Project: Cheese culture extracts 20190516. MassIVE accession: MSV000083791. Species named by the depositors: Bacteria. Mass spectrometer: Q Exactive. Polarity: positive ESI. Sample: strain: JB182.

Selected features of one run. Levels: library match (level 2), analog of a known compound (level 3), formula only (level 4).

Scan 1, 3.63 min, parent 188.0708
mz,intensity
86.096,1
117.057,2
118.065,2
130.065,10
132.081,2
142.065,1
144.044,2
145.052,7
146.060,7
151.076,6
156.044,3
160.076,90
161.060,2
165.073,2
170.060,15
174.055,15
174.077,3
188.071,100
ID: Composition C11H10NO2+; not identified further.
Peak assignments: 130.065 C9H8N+; 146.060 C9H8NO+; 160.076 C10H10NO+; 170.060 C11H8NO+; 174.055 C10H8NO2+; 188.071 C11H10NO2+ precursor

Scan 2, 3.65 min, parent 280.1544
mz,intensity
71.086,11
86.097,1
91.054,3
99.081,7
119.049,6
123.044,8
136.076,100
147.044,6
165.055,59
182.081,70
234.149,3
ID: Level 2: C15H21NO4 | [M+H]+ | CCCCCC(=O)NC(Cc1ccc(O)cc1)C(=O)O A positional isomer or stereoisomer could give the same spectrum.
Peak assignments: 71.086 C5H11+; 86.097 C5H12N+; 91.054 C7H7+ benzyl/tropylium; 99.081 C6H11O+; 119.049 C8H7O+; 123.044 C7H7O2+; 136.076 C8H10NO+ tyrosine immonium; 147.044 C9H7O2+; 165.055 C9H9O3+; 182.081 C9H12NO3+; 234.149 C14H20NO2+

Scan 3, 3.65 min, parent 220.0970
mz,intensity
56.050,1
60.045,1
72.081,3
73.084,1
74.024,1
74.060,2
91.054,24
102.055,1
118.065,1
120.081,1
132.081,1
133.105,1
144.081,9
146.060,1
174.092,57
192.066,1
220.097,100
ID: Composition C12H14NO3+; not identified further.
Peak assignments: 72.081 C4H10N+; 91.054 C7H7+; 144.081 C10H10N+; 174.092 C11H12NO+; 220.097 C12H14NO3+ precursor

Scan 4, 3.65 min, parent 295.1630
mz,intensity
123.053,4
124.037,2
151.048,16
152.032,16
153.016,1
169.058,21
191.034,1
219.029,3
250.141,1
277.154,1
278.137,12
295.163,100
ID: Composition C13H24N2NaO4+; not identified further. Class: Carboxylic acids and derivatives.
Peak assignments: 123.053 C4H8N2NaO+; 124.037 C4H7NNaO2+; 151.048 C5H8N2NaO2+; 152.032 C5H7NNaO3+; 169.058 C5H10N2NaO3+; 250.141 C12H21NNaO3+; 278.137 C13H21NNaO4+; 295.163 C13H24N2NaO4+ precursor

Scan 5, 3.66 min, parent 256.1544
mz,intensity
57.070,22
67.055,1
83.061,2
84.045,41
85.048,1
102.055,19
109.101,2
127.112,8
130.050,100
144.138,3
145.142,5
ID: Composition C13H22NO4+; not identified further. Class: Carboxylic acids and derivatives.
Peak assignments: 57.070 C4H9+; 84.045 C4H6NO+; 102.055 C4H8NO2+; 127.112 C8H15O+; 130.050 C5H8NO3+

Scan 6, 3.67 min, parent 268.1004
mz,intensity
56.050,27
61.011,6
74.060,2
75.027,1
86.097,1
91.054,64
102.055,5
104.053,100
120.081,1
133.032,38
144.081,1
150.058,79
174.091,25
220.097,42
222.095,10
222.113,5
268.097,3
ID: Level 2: C13H17NO3S | [M+H]+ | C(CSC)C(NC(=O)Cc1ccccc1)C(=O)O Isomers are not excluded.
Peak assignments: 56.050 C3H6N+; 61.011 C2H5S+; 74.060 C3H8NO+; 91.054 C7H7+ benzyl/tropylium; 102.055 C4H8NO2+; 104.053 C4H10NS+; 133.032 C5H9O2S+; 144.081 C10H10N+; 150.058 C5H12NO2S+; 174.091 C11H12NO+; 220.097 C12H14NO3+; 222.095 C12H16NOS+; 268.097 C13H18NO3S+ precursor

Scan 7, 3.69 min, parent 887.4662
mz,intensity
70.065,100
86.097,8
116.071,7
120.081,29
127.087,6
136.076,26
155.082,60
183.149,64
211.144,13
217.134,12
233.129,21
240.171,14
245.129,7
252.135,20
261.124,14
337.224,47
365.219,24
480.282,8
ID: C46H63N8O10+; most likely C46H62N8O10 as [M+H]+. No structure assigned. Class: Carboxylic acids and derivatives.
Ranked candidates for C46H62N8O10 [M+H]+: CCC(C)C(NC(=O)C1CCCN1C(=O)CNC(=O)C1CCCN1C(=O)C(Cc1ccccc1)NC(=O)C1CCCN1C(=O)C(N)Cc1ccc(O)cc1)C(=O)N1CCCC1C(=O)O: 0.49; CC(C)CC(NC(=O)C1CCCN1C(=O)CNC(=O)C1CCCN1C(=O)C(Cc1ccccc1)NC(=O)C1CCCN1C(=O)C(N)Cc1ccc(O)cc1)C(=O)N1CCCC1C(=O)O (in silico): 0.04; something else: 0.47
Peak assignments: 70.065 C4H8N+; 86.097 C5H12N+; 116.071 C5H10NO2+; 120.081 C8H10N+; 127.087 C6H11N2O+; 136.076 C8H10NO+; 155.082 C7H11N2O2+; 183.149 C10H19N2O+; 211.144 C11H19N2O2+; 217.134 C13H17N2O+; 233.129 C13H17N2O2+; 240.171 C12H22N3O2+; 245.129 C14H17N2O2+; 252.135 C12H18N3O3+; 261.124 C14H17N2O3+; 337.224 C17H29N4O3+; 480.282 C23H38N5O6+

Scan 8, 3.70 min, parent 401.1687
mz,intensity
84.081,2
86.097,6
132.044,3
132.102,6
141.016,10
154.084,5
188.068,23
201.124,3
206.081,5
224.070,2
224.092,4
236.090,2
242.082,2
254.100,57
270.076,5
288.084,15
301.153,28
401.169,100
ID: C19H26N2NaO6+; most likely C19H26N2O6 as [M+Na]+. No structure assigned. Class: Carboxylic acids and derivatives.
Ranked candidates for C19H26N2O6 [M+Na]+: CC(C)CC(NC(=O)CCC(=O)O)C(=O)NC(Cc1ccccc1)C(=O)O (in silico): 0.14; CCC(C)C(NC(=O)CCC(=O)O)C(=O)NC(Cc1ccccc1)C(=O)O (in silico): 0.03; something else: 0.83
Peak assignments: 86.097 C5H12N+; 132.044 C8H6NO+; 132.102 C6H14NO2+; 141.016 C4H6NaO4+; 154.084 C6H13NNaO2+; 188.068 C9H11NNaO2+; 201.124 C9H17N2O3+; 206.081 C11H12NO3+; 224.092 C11H14NO4+; 254.100 C10H17NNaO5+; 288.084 C13H15NNaO5+; 301.153 C15H22N2NaO3+; 401.169 C19H26N2NaO6+ precursor

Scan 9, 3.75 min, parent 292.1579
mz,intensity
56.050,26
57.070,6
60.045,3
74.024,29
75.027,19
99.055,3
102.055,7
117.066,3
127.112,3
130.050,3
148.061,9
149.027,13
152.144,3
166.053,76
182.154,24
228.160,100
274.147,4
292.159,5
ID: C13H26NO4S+; most likely C13H25NO4S as [M+H]+. No structure assigned. Class: Carboxylic acids and derivatives.
Ranked candidates for C13H25NO4S [M+H]+: CCCCCCCC(=O)NC(CCS(C)=O)C(=O)O (in silico): 0.22; something else: 0.78
Peak assignments: 56.050 C3H6N+; 57.070 C4H9+; 74.024 C2H4NO2+; 75.027 C3H7S+; 102.055 C4H8NO2+; 148.061 C5H10NO4+; 149.027 C5H9O3S+; 166.053 C5H12NO3S+; 182.154 C11H20NO+; 228.160 C12H22NO3+; 274.147 C13H24NO3S+; 292.159 C13H26NO4S+ precursor

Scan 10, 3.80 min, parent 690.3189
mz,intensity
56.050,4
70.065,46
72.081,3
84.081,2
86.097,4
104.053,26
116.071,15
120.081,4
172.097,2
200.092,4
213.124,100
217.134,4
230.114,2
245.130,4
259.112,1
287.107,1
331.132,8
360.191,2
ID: Composition C33H48N5O9S+; not identified further. Class: Polypeptides.
Peak assignments: 56.050 C3H6N+; 70.065 C4H8N+; 104.053 C4H10NS+; 116.071 C5H10NO2+; 120.081 C8H10N+; 213.124 C10H17N2O3+

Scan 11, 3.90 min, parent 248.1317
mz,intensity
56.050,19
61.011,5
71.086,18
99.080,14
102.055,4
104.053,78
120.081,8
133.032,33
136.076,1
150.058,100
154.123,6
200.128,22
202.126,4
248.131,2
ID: [M+H]+, C11H21NO3S, C(=O)(O)C(CCSC)NC(=O)CCCCC, Met-C6:0 [level 2] Isomers are not excluded.
Peak assignments: 56.050 C3H6N+; 61.011 C2H5S+; 71.086 C5H11+; 99.080 C6H11O+; 102.055 C4H8NO2+; 104.053 C4H10NS+; 133.032 C5H9O2S+; 150.058 C5H12NO2S+; 154.123 C9H16NO+; 200.128 C10H18NO3+; 202.126 C10H20NOS+; 248.131 C11H22NO3S+ precursor

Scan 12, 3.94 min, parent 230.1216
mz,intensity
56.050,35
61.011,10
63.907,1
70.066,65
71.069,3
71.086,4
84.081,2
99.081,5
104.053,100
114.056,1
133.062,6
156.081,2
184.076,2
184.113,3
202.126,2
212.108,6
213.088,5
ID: Composition C11H20NO2S+; not identified further. Class: Carboxylic acids and derivatives.
Peak assignments: 56.050 C3H6N+; 61.011 C2H5S+; 70.066 C4H8N+; 71.086 C5H11+; 99.081 C6H11O+; 104.053 C4H10NS+

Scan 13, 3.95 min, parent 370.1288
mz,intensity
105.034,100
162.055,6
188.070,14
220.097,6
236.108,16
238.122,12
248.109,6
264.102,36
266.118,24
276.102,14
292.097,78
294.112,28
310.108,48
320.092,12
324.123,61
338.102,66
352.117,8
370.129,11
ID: C20H20NO6+; most likely C20H19NO6 as [M+H]+. No structure assigned.
Peak assignments: 105.034 C7H5O+; 162.055 C9H8NO2+; 188.070 C11H10NO2+; 220.097 C12H14NO3+; 236.108 C16H14NO+; 238.122 C16H16NO+; 264.102 C17H14NO2+; 266.118 C17H16NO2+; 276.102 C18H14NO2+; 292.097 C18H14NO3+; 294.112 C18H16NO3+; 310.108 C18H16NO4+; 320.092 C19H14NO4+; 324.123 C19H18NO4+; 338.102 C19H16NO5+; 370.129 C20H20NO6+ precursor

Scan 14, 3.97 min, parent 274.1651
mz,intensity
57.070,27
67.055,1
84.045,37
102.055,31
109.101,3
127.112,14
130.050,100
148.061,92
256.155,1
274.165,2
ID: [M+H]+ of Glu-C8:0 (C13H23NO5); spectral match. CCCCCCCC(=O)NC(CCC(=O)O)C(=O)O.
Peak assignments: 57.070 C4H9+; 67.055 C5H7+; 84.045 C4H6NO+; 102.055 C4H8NO2+; 109.101 C8H13+; 127.112 C8H15O+; 130.050 C5H8NO3+; 148.061 C5H10NO4+; 256.155 C13H22NO4+; 274.165 C13H24NO5+ precursor

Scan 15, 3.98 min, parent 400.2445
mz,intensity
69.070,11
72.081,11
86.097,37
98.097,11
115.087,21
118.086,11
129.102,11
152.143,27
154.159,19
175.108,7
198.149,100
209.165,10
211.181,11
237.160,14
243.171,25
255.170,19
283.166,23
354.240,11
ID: Best ion formula, uncertain: C19H34N3O6+.
Peak assignments: 69.070 C5H9+; 72.081 C4H10N+; 86.097 C5H12N+; 98.097 C6H12N+; 115.087 C5H11N2O+; 118.086 C5H12NO2+; 129.102 C6H13N2O+; 152.143 C10H18N+; 154.159 C10H20N+; 175.108 C7H15N2O3+; 198.149 C11H20NO2+; 209.165 C12H21N2O+; 211.181 C12H23N2O+; 237.160 C13H21N2O2+; 243.171 C12H23N2O3+; 255.170 C13H23N2O3+; 283.166 C14H23N2O4+; 354.240 C18H32N3O4+

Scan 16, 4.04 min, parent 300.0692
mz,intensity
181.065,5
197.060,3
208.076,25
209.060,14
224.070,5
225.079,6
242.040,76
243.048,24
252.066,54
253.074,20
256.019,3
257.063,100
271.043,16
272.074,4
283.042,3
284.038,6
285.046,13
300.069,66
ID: Composition C16H14NO3S+; not identified further.
Peak assignments: 181.065 C13H9O+; 208.076 C14H10NO+; 209.060 C14H9O2+; 242.040 C14H10O2S+•; 243.048 C14H11O2S+; 252.066 C15H10NO3+; 253.074 C15H11NO3+•; 257.063 C15H13O2S+; 271.043 C15H11O3S+; 284.038 C15H10NO3S+; 285.046 C15H11NO3S+•; 300.069 C16H14NO3S+ precursor

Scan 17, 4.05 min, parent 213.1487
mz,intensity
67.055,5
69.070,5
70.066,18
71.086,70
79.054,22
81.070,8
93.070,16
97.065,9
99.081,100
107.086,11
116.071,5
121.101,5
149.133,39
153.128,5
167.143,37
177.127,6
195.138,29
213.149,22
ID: Formula only (level 4): ion C12H21O3+; adduct uncertain.
Peak assignments: 67.055 C5H7+; 69.070 C5H9+; 71.086 C5H11+; 79.054 C6H7+; 81.070 C6H9+; 93.070 C7H9+; 97.065 C6H9O+; 99.081 C6H11O+; 107.086 C8H11+; 121.101 C9H13+; 149.133 C11H17+; 153.128 C10H17O+; 167.143 C11H19O+; 177.127 C12H17O+; 195.138 C12H19O2+; 213.149 C12H21O3+ precursor

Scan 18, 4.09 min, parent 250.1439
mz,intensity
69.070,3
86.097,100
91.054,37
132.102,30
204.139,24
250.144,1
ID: Composition C14H20NO3+; not identified further. Class: Carboxylic acids and derivatives.
Peak assignments: 86.097 C5H12N+; 91.054 C7H7+; 132.102 C6H14NO2+; 204.139 C13H18NO+; 250.144 C14H20NO3+ precursor

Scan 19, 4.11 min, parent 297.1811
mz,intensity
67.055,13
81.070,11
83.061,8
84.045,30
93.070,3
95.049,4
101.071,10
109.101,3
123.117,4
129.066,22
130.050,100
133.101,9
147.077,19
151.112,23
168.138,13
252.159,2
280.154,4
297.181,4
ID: C15H25N2O4+; most likely C15H24N2O4 as [M+H]+. No structure assigned. Class: Carboxylic acids and derivatives.
Peak assignments: 67.055 C5H7+; 81.070 C6H9+; 83.061 C4H7N2+; 84.045 C4H6NO+; 101.071 C4H9N2O+; 129.066 C5H9N2O2+; 130.050 C5H8NO3+; 133.101 C10H13+; 147.077 C5H11N2O3+; 151.112 C10H15O+; 168.138 C10H18NO+; 280.154 C15H22NO4+; 297.181 C15H25N2O4+ precursor

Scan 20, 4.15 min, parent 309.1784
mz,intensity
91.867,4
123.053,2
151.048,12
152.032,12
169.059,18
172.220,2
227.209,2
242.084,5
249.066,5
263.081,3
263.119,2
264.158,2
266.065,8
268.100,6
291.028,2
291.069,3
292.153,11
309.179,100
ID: C14H26N2NaO4+; most likely C14H26N2O4 as [M+Na]+. No structure assigned. Class: Carboxylic acids and derivatives.
Ranked candidates for C14H26N2O4 [M+Na]+: 5-amino-2-(nonanoylamino)-5-oxopentanoic acid, CCCCCCCCC(=O)NC(CCC(N)=O)C(=O)O (in silico): 0.08; CC(C)CCCCCC(=O)NC(CCC(N)=O)C(=O)O (in silico): 0.06; something else: 0.86
Peak assignments: 123.053 C4H8N2NaO+; 151.048 C5H8N2NaO2+; 152.032 C5H7NNaO3+; 169.059 C5H10N2NaO3+; 264.158 C13H23NNaO3+; 292.153 C14H23NNaO4+; 309.179 C14H26N2NaO4+ precursor
